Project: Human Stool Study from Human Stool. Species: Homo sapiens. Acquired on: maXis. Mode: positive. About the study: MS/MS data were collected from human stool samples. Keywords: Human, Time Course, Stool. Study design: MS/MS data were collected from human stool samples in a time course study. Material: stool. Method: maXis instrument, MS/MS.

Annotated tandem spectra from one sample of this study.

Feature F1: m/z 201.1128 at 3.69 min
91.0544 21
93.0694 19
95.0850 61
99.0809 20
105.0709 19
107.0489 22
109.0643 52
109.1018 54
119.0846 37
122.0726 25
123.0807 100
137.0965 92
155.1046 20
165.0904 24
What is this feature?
Composition C10H17O4+; not identified further. Estimated probability 1.00.

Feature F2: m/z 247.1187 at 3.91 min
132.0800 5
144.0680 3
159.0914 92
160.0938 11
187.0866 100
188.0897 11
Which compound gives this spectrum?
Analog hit: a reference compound | Nc1nc(O)c(Cc2c[nH]c3ccccc23)o1 | [M+H]+ | delta +17.0265 | +H3N. (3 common, 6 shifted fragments) Ion formula C12H15N4O2+. The formula is firmer than the structure.

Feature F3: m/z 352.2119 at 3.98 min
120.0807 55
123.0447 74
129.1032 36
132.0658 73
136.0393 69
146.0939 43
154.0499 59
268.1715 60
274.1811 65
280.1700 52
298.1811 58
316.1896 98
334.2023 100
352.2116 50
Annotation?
C19H30NO5+; most likely C19H29NO5 as [M+H]+. No structure assigned. Estimated probability 0.88.

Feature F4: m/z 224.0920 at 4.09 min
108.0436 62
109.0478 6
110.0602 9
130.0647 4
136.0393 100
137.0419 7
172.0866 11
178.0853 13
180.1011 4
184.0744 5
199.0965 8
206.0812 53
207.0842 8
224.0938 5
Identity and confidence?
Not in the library, but it fragments like N-Acetyl Mesalazine (CC(=O)Nc1ccc(O)c(C(=O)O)c1) offset by +28.0313 = +C2H4. 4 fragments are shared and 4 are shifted. Likely C11H13NO4, observed as [M+H]+. Treat the relationship as a lead only.

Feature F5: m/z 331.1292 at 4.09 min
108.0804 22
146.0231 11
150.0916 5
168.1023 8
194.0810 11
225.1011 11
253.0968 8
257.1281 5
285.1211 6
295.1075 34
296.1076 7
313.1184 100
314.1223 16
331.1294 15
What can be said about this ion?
C17H19N2O5+; most likely C17H18N2O5 as [M+H]+. No structure assigned. Estimated probability 0.95.

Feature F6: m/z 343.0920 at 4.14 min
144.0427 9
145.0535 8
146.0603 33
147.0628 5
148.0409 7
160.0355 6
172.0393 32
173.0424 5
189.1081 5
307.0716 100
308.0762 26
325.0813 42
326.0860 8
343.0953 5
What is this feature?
C17H15N2O6+; most likely C17H14N2O6 as [M+H]+. No structure assigned. Estimated probability 0.90.

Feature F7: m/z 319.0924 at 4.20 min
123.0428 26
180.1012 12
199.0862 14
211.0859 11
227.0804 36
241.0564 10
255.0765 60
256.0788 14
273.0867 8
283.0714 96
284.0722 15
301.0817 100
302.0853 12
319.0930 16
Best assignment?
C15H15N2O6+; most likely C15H14N2O6 as [M+H]+. No structure assigned. Estimated probability 0.95.

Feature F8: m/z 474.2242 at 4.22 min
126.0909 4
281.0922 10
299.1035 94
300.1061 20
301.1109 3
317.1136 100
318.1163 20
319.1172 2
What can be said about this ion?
Composition C24H32N3O7+; not identified further. Estimated probability 0.96.

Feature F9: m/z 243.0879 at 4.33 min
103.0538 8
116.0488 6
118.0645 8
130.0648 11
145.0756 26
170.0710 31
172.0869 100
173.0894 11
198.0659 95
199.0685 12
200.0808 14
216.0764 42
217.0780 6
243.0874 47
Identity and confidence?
Putatively lumichrome (C12H10N4O2, [M+H]+): Cc1cc2nc3[nH]c(=O)[nH]c(=O)c3nc2cc1C. Class: Pteridines and derivatives.

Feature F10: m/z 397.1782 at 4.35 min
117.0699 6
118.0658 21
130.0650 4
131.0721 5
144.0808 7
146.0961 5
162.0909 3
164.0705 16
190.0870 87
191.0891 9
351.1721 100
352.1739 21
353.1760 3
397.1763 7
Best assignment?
Level 2: Benazeprilat | C22H24N2O5 | [M+H]+ | O=C(O)C(CCc1ccccc1)NC1CCc2ccccc2N(CC(=O)O)C1=O A positional isomer or stereoisomer could give the same spectrum. Class: Carboxylic acids and derivatives.

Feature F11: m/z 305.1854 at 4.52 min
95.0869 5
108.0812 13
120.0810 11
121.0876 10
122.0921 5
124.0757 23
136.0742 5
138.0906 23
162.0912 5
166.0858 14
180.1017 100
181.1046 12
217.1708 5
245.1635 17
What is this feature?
Composition C17H25N2O3+; not identified further. Estimated probability 0.98.

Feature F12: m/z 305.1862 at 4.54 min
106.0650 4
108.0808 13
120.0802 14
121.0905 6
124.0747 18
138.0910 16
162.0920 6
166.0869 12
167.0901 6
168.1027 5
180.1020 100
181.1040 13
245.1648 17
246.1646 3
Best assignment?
Composition C17H25N2O3+; not identified further. Estimated probability 0.98.
